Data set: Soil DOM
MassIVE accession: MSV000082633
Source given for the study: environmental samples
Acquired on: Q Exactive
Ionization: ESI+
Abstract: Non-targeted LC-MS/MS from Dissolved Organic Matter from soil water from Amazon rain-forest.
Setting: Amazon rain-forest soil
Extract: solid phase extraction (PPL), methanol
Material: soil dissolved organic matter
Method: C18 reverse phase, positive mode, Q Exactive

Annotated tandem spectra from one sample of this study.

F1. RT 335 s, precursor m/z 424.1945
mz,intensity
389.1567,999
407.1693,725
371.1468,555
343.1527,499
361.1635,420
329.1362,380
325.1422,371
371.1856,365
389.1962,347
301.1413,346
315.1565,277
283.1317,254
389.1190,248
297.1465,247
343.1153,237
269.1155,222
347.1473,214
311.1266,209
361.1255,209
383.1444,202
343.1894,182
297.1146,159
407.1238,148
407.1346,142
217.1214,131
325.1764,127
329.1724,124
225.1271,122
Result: C21H30NO8+; most likely C21H26O8 as [M+NH4]+. No structure assigned.
Assigned peaks: 217.1214 = C14H17O2+ | 225.1271 = C16H17O+ | 283.1317 = C18H19O3+ | 297.1465 = C19H21O3+ | 301.1413 = C18H21O4+ | 311.1266 = C19H19O4+ | 315.1565 = C19H23O4+ | 325.1422 = C20H21O4+ loss of CH9NO4 | 329.1362 = C19H21O5+ loss of C2H9NO3 | 329.1724 = C20H25O4+ loss of CH5NO4 | 343.1153 = C19H19O6+ loss of C2H11NO2 | 343.1527 = C20H23O5+ loss of CH7NO3 | 347.1473 = C19H23O6+ loss of C2H7NO2 | 361.1255 = C19H21O7+ loss of C2H9NO | 361.1635 = C20H25O6+ loss of CH5NO2 | 371.1468 = C21H23O6+ loss of 2 H2O + NH3 | 389.1567 = C21H25O7+ loss of H2O + NH3 | 407.1693 = C21H27O8+ loss of NH3

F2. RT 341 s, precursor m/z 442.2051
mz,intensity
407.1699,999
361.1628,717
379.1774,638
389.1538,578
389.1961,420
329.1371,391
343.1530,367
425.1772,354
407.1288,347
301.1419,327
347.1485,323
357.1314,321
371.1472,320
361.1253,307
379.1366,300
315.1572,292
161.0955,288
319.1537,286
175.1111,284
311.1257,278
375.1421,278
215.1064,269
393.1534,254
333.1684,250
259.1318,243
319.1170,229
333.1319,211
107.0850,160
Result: C21H32NO9+; most likely C21H28O9 as [M+NH4]+. No structure assigned.
Assigned peaks: 107.0850 = C8H11+ | 161.0955 = C11H13O+ | 175.1111 = C12H15O+ | 215.1064 = C14H15O2+ | 259.1318 = C16H19O3+ | 301.1419 = C18H21O4+ | 311.1257 = C19H19O4+ | 315.1572 = C19H23O4+ | 319.1537 = C18H23O5+ | 329.1371 = C19H21O5+ | 333.1319 = C18H21O6+ | 333.1684 = C19H25O5+ | 343.1530 = C20H23O5+ loss of CH9NO4 | 347.1485 = C19H23O6+ loss of C2H9NO3 | 357.1314 = C20H21O6+ loss of CH11NO3 | 361.1253 = C19H21O7+ loss of C2H11NO2 | 361.1628 = C20H25O6+ loss of CH7NO3 | 371.1472 = C21H23O6+ loss of H9NO3 | 375.1421 = C20H23O7+ loss of CH9NO2 | 379.1366 = C19H23O8+ loss of C2H9NO | 393.1534 = C20H25O8+ loss of CH7NO | 407.1699 = C21H27O8+ loss of H2O + NH3 | 425.1772 = C21H29O9+ loss of NH3

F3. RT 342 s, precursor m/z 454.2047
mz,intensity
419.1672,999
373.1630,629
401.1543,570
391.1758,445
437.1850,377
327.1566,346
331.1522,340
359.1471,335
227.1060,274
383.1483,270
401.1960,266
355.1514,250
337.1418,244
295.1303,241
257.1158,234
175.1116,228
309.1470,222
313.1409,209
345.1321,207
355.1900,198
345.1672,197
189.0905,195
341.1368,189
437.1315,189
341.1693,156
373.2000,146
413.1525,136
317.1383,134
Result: C22H32NO9+; most likely C22H28O9 as [M+NH4]+. No structure assigned.
Assigned peaks: 175.1116 = C12H15O+ | 189.0905 = C12H13O2+ | 227.1060 = C15H15O2+ | 257.1158 = C16H17O3+ | 295.1303 = C19H19O3+ | 309.1470 = C20H21O3+ | 313.1409 = C19H21O4+ | 317.1383 = C18H21O5+ | 327.1566 = C20H23O4+ | 331.1522 = C19H23O5+ | 337.1418 = C21H21O4+ | 341.1368 = C20H21O5+ | 345.1321 = C19H21O6+ | 345.1672 = C20H25O5+ | 355.1514 = C21H23O5+ loss of CH9NO4 | 359.1471 = C20H23O6+ loss of C2H9NO3 | 373.1630 = C21H25O6+ loss of CH7NO3 | 383.1483 = C22H23O6+ loss of H9NO3 | 419.1672 = C22H27O8+ loss of H2O + NH3

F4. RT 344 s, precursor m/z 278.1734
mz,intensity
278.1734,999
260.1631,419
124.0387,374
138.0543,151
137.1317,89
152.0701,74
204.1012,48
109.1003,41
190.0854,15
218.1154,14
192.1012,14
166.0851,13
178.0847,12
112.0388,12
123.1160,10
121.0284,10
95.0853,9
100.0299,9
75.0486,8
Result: C16H24NO3+; most likely C16H23NO3 as [M+H]+. No structure assigned.
Assigned peaks: 109.1003 = C8H13+ | 124.0387 = C6H6NO2+ | 137.1317 = C10H17+ | 138.0543 = C7H8NO2+ | 152.0701 = C8H10NO2+ | 204.1012 = C12H14NO2+ loss of C4H10O | 260.1631 = C16H22NO2+ loss of H2O | 278.1734 = C16H24NO3+ precursor

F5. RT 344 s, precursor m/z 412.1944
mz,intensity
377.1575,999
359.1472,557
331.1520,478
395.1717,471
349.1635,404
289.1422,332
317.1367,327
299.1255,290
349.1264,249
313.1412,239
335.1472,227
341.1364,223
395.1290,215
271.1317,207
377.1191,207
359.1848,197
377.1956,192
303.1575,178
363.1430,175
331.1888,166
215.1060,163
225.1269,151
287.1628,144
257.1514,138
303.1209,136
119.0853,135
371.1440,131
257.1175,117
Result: C20H30NO8+; most likely C20H26O8 as [M+NH4]+. No structure assigned.
Assigned peaks: 119.0853 = C9H11+ | 215.1060 = C14H15O2+ | 225.1269 = C16H17O+ | 257.1514 = C17H21O2+ | 271.1317 = C17H19O3+ | 287.1628 = C18H23O3+ | 289.1422 = C17H21O4+ | 299.1255 = C18H19O4+ | 303.1209 = C17H19O5+ | 303.1575 = C18H23O4+ | 313.1412 = C19H21O4+ loss of CH9NO4 | 317.1367 = C18H21O5+ loss of C2H9NO3 | 331.1520 = C19H23O5+ loss of CH7NO3 | 335.1472 = C18H23O6+ loss of C2H7NO2 | 341.1364 = C20H21O5+ loss of H9NO3 | 349.1264 = C18H21O7+ loss of C2H9NO | 349.1635 = C19H25O6+ loss of CH5NO2 | 359.1472 = C20H23O6+ loss of 2 H2O + NH3 | 363.1430 = C19H23O7+ loss of CH7NO | 377.1575 = C20H25O7+ loss of H2O + NH3

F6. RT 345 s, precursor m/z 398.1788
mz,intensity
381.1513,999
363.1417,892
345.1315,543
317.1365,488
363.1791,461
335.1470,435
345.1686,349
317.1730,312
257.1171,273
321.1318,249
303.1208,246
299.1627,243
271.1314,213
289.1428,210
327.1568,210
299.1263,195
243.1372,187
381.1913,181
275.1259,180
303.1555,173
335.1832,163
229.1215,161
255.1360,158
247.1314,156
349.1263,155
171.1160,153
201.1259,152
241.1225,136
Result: C19H28NO8+; most likely C19H24O8 as [M+NH4]+. No structure assigned.
Assigned peaks: 171.1160 = C13H15+ | 201.1259 = C14H17O+ | 229.1215 = C15H17O2+ | 243.1372 = C16H19O2+ | 247.1314 = C15H19O3+ | 255.1360 = C17H19O2+ | 257.1171 = C16H17O3+ | 271.1314 = C17H19O3+ | 275.1259 = C16H19O4+ | 289.1428 = C17H21O4+ | 299.1263 = C18H19O4+ loss of CH9NO4 | 303.1208 = C17H19O5+ loss of C2H9NO3 | 317.1365 = C18H21O5+ loss of CH7NO3 | 321.1318 = C17H21O6+ loss of C2H7NO2 | 335.1470 = C18H23O6+ loss of CH5NO2 | 345.1315 = C19H21O6+ loss of 2 H2O + NH3 | 349.1263 = C18H21O7+ loss of CH7NO | 363.1417 = C19H23O7+ loss of H2O + NH3 | 381.1513 = C19H25O8+ loss of NH3

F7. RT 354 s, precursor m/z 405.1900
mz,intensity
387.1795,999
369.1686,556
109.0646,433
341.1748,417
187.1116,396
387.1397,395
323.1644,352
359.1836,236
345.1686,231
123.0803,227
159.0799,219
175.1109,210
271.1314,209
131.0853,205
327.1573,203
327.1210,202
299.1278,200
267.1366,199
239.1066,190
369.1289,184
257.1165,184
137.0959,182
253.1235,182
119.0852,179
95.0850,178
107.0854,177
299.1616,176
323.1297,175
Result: Unassigned.

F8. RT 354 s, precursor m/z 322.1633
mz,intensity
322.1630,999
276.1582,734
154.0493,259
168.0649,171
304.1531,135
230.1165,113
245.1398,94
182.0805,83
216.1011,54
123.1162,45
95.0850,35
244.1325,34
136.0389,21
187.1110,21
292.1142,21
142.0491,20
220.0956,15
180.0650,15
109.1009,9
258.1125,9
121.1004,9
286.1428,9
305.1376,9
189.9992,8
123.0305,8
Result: C17H24NO5+; most likely C17H23NO5 as [M+H]+. No structure assigned.
Assigned peaks: 95.0850 = C7H11+ | 123.1162 = C9H15+ | 154.0493 = C7H8NO3+ | 168.0649 = C8H10NO3+ | 182.0805 = C9H12NO3+ | 216.1011 = C13H14NO2+ | 230.1165 = C14H16NO2+ loss of C3H8O3 | 244.1325 = C15H18NO2+ loss of C2H6O3 | 245.1398 = C15H19NO2+• | 276.1582 = C16H22NO3+ loss of CH2O2 | 304.1531 = C17H22NO4+ loss of H2O | 322.1630 = C17H24NO5+ precursor

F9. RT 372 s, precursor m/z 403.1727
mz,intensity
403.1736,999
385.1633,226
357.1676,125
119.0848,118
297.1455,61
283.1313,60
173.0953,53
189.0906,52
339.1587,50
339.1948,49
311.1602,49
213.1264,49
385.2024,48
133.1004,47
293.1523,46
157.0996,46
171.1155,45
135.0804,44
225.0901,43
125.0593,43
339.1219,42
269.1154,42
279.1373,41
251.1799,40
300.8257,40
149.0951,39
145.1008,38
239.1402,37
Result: Ion formula probably C22H27O7+.
Assigned peaks: 119.0848 = C9H11+ | 125.0593 = C7H9O2+ | 133.1004 = C10H13+ | 135.0804 = C9H11O+ | 145.1008 = C11H13+ | 149.0951 = C10H13O+ | 157.0996 = C12H13+ | 171.1155 = C13H15+ | 173.0953 = C12H13O+ | 189.0906 = C12H13O2+ | 213.1264 = C15H17O+ | 225.0901 = C15H13O2+ | 269.1154 = C17H17O3+ | 279.1373 = C19H19O2+ | 283.1313 = C18H19O3+ | 293.1523 = C20H21O2+ | 339.1219 = C20H19O5+ loss of C2H8O2 | 339.1587 = C21H23O4+ loss of CH2O2 + H2O | 357.1676 = C21H25O5+ loss of CH2O2 | 385.1633 = C22H25O6+ loss of H2O | 403.1736 = C22H27O7+ precursor

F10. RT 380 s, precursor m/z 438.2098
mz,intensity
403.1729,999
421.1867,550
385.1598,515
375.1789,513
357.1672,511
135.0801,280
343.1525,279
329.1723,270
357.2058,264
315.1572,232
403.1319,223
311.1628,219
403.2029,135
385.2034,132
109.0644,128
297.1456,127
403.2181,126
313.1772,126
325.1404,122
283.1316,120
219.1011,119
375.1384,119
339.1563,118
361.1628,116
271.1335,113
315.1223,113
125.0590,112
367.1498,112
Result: C22H32NO8+; most likely C22H28O8 as [M+NH4]+. No structure assigned.
Assigned peaks: 109.0644 = C7H9O+ | 125.0590 = C7H9O2+ | 135.0801 = C9H11O+ | 219.1011 = C13H15O3+ | 271.1335 = C20H17N+• | 311.1628 = C20H23O3+ | 313.1772 = C20H25O3+ | 315.1572 = C19H23O4+ | 329.1723 = C20H25O4+ | 339.1563 = C21H23O4+ loss of CH9NO4 | 343.1525 = C20H23O5+ loss of C2H9NO3 | 357.1672 = C21H25O5+ loss of CH7NO3 | 361.1628 = C20H25O6+ loss of C2H7NO2 | 375.1789 = C21H27O6+ loss of CH5NO2 | 403.1729 = C22H27O7+ loss of H2O + NH3

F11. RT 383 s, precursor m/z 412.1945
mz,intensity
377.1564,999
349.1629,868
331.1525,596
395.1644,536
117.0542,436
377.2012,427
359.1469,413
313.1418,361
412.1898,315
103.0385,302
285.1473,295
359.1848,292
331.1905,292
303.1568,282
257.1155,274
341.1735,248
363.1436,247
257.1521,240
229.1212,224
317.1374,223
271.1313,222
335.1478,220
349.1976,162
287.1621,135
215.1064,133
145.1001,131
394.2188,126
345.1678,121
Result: C20H30NO8+; most likely C20H26O8 as [M+NH4]+. No structure assigned.
Assigned peaks: 103.0385 = C4H7O3+ | 117.0542 = C5H9O3+ | 145.1001 = C11H13+ | 215.1064 = C14H15O2+ | 229.1212 = C15H17O2+ | 257.1521 = C17H21O2+ | 271.1313 = C17H19O3+ | 285.1473 = C18H21O3+ | 287.1621 = C18H23O3+ | 303.1568 = C18H23O4+ | 313.1418 = C19H21O4+ loss of CH9NO4 | 317.1374 = C18H21O5+ loss of C2H9NO3 | 331.1525 = C19H23O5+ loss of CH7NO3 | 335.1478 = C18H23O6+ loss of C2H7NO2 | 349.1629 = C19H25O6+ loss of CH5NO2 | 359.1469 = C20H23O6+ loss of 2 H2O + NH3 | 363.1436 = C19H23O7+ loss of CH7NO | 377.1564 = C20H25O7+ loss of H2O + NH3

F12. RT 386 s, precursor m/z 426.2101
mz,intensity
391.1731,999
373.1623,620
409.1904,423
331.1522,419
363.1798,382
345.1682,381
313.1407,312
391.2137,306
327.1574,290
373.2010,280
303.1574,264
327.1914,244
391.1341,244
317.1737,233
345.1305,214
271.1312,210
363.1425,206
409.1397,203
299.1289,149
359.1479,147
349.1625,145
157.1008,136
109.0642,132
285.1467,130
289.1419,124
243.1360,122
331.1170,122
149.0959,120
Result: C21H32NO8+; most likely C21H28O8 as [M+NH4]+. No structure assigned.
Assigned peaks: 109.0642 = C7H9O+ | 149.0959 = C10H13O+ | 157.1008 = C12H13+ | 243.1360 = C16H19O2+ | 285.1467 = C18H21O3+ | 289.1419 = C17H21O4+ | 303.1574 = C18H23O4+ | 313.1407 = C19H21O4+ | 317.1737 = C19H25O4+ | 327.1574 = C20H23O4+ loss of CH9NO4 | 331.1170 = C18H19O6+ loss of C3H13NO2 | 331.1522 = C19H23O5+ loss of C2H9NO3 | 345.1305 = C19H21O6+ loss of C2H11NO2 | 345.1682 = C20H25O5+ loss of CH7NO3 | 349.1625 = C19H25O6+ loss of C2H7NO2 | 359.1479 = C20H23O6+ loss of CH9NO2 | 363.1425 = C19H23O7+ loss of C2H9NO | 363.1798 = C20H27O6+ loss of CH5NO2 | 373.1623 = C21H25O6+ loss of 2 H2O + NH3 | 391.1731 = C21H27O7+ loss of H2O + NH3

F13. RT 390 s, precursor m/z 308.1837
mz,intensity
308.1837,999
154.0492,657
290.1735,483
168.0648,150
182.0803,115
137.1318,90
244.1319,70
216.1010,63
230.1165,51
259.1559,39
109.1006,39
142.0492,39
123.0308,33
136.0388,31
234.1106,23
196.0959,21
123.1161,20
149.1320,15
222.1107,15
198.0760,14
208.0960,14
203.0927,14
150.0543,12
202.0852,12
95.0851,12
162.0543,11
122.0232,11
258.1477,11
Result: C17H26NO4+; most likely C17H25NO4 as [M+H]+. No structure assigned.
Assigned peaks: 109.1006 = C8H13+ | 136.0388 = C7H6NO2+ | 137.1318 = C10H17+ | 142.0492 = C6H8NO3+ | 154.0492 = C7H8NO3+ | 168.0648 = C8H10NO3+ | 182.0803 = C9H12NO3+ | 230.1165 = C14H16NO2+ loss of C3H10O2 | 244.1319 = C15H18NO2+ loss of C2H8O2 | 290.1735 = C17H24NO3+ loss of H2O | 308.1837 = C17H26NO4+ precursor

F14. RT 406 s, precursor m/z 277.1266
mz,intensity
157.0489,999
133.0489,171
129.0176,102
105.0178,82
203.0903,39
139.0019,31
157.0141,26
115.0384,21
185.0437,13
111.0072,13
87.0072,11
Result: Triethyl citrate, C12H20O7, [M+H]+, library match (level 2). SMILES CCOC(=O)CC(O)(CC(=O)OCC)C(=O)OCC.
Assigned peaks: 105.0178 = C3H5O4+ | 115.0384 = C5H7O3+ | 129.0176 = C5H5O4+ | 133.0489 = C5H9O4+ | 157.0489 = C7H9O4+ | 203.0903 = C9H15O5+ loss of C3H6O2

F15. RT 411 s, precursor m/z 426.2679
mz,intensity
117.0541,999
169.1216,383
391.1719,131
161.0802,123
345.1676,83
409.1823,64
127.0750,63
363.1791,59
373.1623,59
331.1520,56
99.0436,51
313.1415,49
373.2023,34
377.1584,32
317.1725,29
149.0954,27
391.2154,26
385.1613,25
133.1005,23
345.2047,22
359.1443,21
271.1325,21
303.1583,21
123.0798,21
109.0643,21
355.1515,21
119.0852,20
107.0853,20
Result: C19H40NO9+; most likely C19H36O9 as [M+NH4]+. No structure assigned.
Assigned peaks: 99.0436 = C5H7O2+ | 117.0541 = C5H9O3+ | 127.0750 = C7H11O2+ | 161.0802 = C7H13O4+ | 169.1216 = C10H17O2+

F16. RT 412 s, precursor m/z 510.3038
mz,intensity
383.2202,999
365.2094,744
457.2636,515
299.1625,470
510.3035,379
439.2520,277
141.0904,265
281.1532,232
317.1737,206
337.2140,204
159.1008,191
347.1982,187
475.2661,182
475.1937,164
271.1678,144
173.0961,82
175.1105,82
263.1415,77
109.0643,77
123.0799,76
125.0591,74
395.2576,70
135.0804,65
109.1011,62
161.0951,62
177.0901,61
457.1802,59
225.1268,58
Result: Ion formula C27H44NO8+; adduct and structure open.
Assigned peaks: 109.0643 = C7H9O+ | 109.1011 = C8H13+ | 123.0799 = C8H11O+ | 125.0591 = C7H9O2+ | 135.0804 = C9H11O+ | 141.0904 = C8H13O2+ | 159.1008 = C8H15O3+ | 161.0951 = C11H13O+ | 173.0961 = C12H13O+ | 175.1105 = C12H15O+ | 177.0901 = C11H13O2+ | 225.1268 = C16H17O+ | 263.1415 = C19H19O+ | 271.1678 = C18H23O2+ | 317.1737 = C19H25O4+ | 347.1982 = C24H27O2+ | 365.2094 = C24H29O3+ | 383.2202 = C24H31O4+ | 395.2576 = C26H35O3+ | 457.2636 = C23H39NO8+• | 475.2661 = C27H39O7+ loss of H2O + NH3 | 510.3035 = C27H44NO8+ precursor

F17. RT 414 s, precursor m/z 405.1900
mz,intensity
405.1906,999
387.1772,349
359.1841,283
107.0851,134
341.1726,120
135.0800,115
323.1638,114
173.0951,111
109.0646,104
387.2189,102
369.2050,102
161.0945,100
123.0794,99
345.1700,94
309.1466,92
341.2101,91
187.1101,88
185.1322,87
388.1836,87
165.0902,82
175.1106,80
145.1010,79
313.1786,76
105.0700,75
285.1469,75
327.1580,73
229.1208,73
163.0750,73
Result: C22H29O7+; most likely C22H28O7 as [M+H]+. No structure assigned.
Assigned peaks: 105.0700 = C8H9+ | 107.0851 = C8H11+ | 109.0646 = C7H9O+ | 123.0794 = C8H11O+ | 135.0800 = C9H11O+ | 145.1010 = C11H13+ | 161.0945 = C11H13O+ | 163.0750 = C10H11O2+ | 165.0902 = C10H13O2+ | 173.0951 = C12H13O+ | 175.1106 = C12H15O+ | 185.1322 = C14H17+ | 187.1101 = C13H15O+ | 229.1208 = C15H17O2+ | 285.1469 = C18H21O3+ | 309.1466 = C20H21O3+ loss of C2H8O4 | 313.1786 = C20H25O3+ loss of C2H4O4 | 323.1638 = C21H23O3+ loss of CH6O4 | 327.1580 = C20H23O4+ loss of C2H6O3 | 341.1726 = C21H25O4+ loss of CH2O2 + H2O | 359.1841 = C21H27O5+ loss of CH2O2 | 387.1772 = C22H27O6+ loss of H2O | 405.1906 = C22H29O7+ precursor

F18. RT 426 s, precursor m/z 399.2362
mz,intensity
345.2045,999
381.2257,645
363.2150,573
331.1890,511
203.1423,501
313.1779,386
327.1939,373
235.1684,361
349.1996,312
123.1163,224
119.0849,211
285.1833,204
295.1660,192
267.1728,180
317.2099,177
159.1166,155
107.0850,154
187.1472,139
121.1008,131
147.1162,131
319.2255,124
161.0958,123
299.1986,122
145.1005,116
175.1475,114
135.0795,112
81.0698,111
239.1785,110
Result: Ion formula C21H35O7+; adduct and structure open.
Assigned peaks: 81.0698 = C6H9+ | 107.0850 = C8H11+ | 119.0849 = C9H11+ | 121.1008 = C9H13+ | 123.1163 = C9H15+ | 135.0795 = C9H11O+ | 145.1005 = C11H13+ | 147.1162 = C11H15+ | 159.1166 = C12H15+ | 161.0958 = C11H13O+ | 175.1475 = C13H19+ | 187.1472 = C14H19+ | 203.1423 = C14H19O+ | 235.1684 = C15H23O2+ | 239.1785 = C18H23+ | 267.1728 = C19H23O+ | 285.1833 = C19H25O2+ | 299.1986 = C20H27O2+ | 313.1779 = C20H25O3+ loss of CH10O4 | 317.2099 = C20H29O3+ loss of CH6O4 | 319.2255 = C20H31O3+ loss of CH4O4 | 327.1939 = C21H27O3+ loss of H8O4 | 331.1890 = C20H27O4+ loss of CH8O3 | 345.2045 = C21H29O4+ loss of 3 H2O | 349.1996 = C20H29O5+ loss of CH6O2 | 363.2150 = C21H31O5+ loss of 2 H2O | 381.2257 = C21H33O6+ loss of H2O

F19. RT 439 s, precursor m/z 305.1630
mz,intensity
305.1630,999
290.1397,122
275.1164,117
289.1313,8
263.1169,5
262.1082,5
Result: C20H21N2O+; most likely C20H20N2O as [M+H]+. No structure assigned.
Possible structures for C20H20N2O [M+H]+ (probability): Cc1coc2c3ccc4c(c3c3[nH]cnc3c12)CCCC4(C)C: 12% | other: 88%
Assigned peaks: 263.1169 = C17H15N2O+ loss of C3H6 | 275.1164 = C18H15N2O+ loss of C2H6 | 289.1313 = C19H17N2O+ loss of CH4 | 290.1397 = C19H18N2O+• | 305.1630 = C20H21N2O+ precursor

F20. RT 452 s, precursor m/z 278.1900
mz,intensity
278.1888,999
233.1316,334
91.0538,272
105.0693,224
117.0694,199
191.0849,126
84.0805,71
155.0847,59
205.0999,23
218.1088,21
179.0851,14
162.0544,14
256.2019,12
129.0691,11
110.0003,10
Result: Putatively Amitriptyline (C20H23N, [M+H]+): CN(C)CCC=C1c2ccccc2CCc2ccccc21.
Assigned peaks: 84.0805 = C5H10N+ | 91.0538 = C7H7+ benzyl/tropylium | 105.0693 = C8H9+ | 117.0694 = C9H9+ | 129.0691 = C10H9+ | 155.0847 = C12H11+ | 179.0851 = C14H11+ loss of C6H13N | 191.0849 = C15H11+ loss of C5H13N | 205.0999 = C16H13+ (*C=C1c2ccccc2CCc2ccccc21) | 233.1316 = C18H17+ loss of C2H7N | 278.1888 = C20H24N+ precursor

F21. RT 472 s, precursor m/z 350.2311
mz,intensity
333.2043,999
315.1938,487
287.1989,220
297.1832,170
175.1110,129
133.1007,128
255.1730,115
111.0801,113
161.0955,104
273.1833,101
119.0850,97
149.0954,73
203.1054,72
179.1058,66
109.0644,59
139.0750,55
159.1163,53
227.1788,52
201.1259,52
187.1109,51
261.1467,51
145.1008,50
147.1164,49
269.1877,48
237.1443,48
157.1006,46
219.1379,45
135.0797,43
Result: C20H32NO4+; most likely C20H28O4 as [M+NH4]+. No structure assigned.
Assigned peaks: 109.0644 = C7H9O+ | 111.0801 = C7H11O+ | 119.0850 = C9H11+ | 133.1007 = C10H13+ | 135.0797 = C9H11O+ | 139.0750 = C8H11O2+ | 145.1008 = C11H13+ | 147.1164 = C11H15+ | 149.0954 = C10H13O+ | 157.1006 = C12H13+ | 159.1163 = C12H15+ | 161.0955 = C11H13O+ | 175.1110 = C12H15O+ | 179.1058 = C11H15O2+ | 187.1109 = C13H15O+ | 201.1259 = C14H17O+ | 203.1054 = C13H15O2+ | 219.1379 = C14H19O2+ | 227.1788 = C17H23+ | 255.1730 = C18H23O+ loss of C2H9NO3 | 261.1467 = C16H21O3+ loss of C4H11NO | 269.1877 = C19H25O+ loss of CH7NO3 | 273.1833 = C18H25O2+ loss of C2H7NO2 | 287.1989 = C19H27O2+ loss of CH5NO2 | 297.1832 = C20H25O2+ loss of 2 H2O + NH3 | 315.1938 = C20H27O3+ loss of H2O + NH3 | 333.2043 = C20H29O4+ loss of NH3

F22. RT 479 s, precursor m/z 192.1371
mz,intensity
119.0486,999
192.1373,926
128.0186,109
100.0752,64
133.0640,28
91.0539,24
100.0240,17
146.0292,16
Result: Ion formula C12H18NO+; adduct and structure open.
Assigned peaks: 100.0752 = C5H10NO+ loss of C7H8 | 119.0486 = C8H7O+ loss of C4H11N | 192.1373 = C12H18NO+ precursor
